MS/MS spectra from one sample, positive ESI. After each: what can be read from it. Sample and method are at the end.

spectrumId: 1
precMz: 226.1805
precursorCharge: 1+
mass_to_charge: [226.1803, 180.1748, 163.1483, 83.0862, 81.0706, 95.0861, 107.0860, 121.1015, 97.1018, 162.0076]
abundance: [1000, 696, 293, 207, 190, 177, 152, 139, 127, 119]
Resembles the [M+H-H2O]+ spectrum of Brassylic acid (O=C(O)CCCCCCCCCCCC(=O)O, m/z 227.1642); the precursor differs by +HN -O. Ion formula C13H24NO2+. The formula is firmer than the structure. Eluted at 377 s.
Peak assignments: m/z 226.1803 C13H24NO2+ precursor; m/z 180.1748 C12H22N+ (CH2O2 lost); m/z 163.1483 C12H19+ (CH5NO2 lost); m/z 121.1015 C9H13+; m/z 107.0860 C8H11+; m/z 97.1018 C7H13+; m/z 95.0861 C7H11+; m/z 83.0862 C6H11+; m/z 81.0706 C6H9+

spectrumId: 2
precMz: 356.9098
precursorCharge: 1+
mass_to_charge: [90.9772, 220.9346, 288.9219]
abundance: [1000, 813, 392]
Unassigned. Eluted at 385 s.

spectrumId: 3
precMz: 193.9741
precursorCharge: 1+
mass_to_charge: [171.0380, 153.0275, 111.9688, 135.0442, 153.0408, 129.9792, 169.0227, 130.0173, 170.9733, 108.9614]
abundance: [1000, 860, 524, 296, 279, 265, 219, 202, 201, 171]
No annotation. Eluted at 387 s.

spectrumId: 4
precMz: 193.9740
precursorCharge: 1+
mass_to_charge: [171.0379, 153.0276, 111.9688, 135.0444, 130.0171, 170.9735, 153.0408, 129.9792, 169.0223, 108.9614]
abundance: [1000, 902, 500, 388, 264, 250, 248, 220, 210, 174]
No confident match or formula. Eluted at 393 s.

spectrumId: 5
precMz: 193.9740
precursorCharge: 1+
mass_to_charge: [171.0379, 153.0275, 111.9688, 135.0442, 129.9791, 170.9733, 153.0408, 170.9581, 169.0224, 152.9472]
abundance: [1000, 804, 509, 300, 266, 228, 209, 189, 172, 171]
Unknown. Eluted at 398 s.

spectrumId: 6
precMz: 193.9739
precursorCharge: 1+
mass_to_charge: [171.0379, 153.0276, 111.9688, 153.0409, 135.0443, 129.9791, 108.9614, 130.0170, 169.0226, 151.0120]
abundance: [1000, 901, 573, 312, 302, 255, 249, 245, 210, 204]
Unknown. Eluted at 403 s.

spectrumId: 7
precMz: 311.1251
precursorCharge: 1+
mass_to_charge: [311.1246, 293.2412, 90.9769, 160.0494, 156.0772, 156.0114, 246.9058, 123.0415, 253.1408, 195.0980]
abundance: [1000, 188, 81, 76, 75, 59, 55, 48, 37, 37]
No confident match or formula. Eluted at 415 s.

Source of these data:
Organism or sample type: Mus musculus
Acquired on: Q Exactive
Study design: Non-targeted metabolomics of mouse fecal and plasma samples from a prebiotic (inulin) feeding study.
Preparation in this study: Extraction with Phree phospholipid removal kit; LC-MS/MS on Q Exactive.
Treatment: inulin prebiotic
Extract: Phree phospholipid removal kit
Title: Plasma and Fecal Samples
Repository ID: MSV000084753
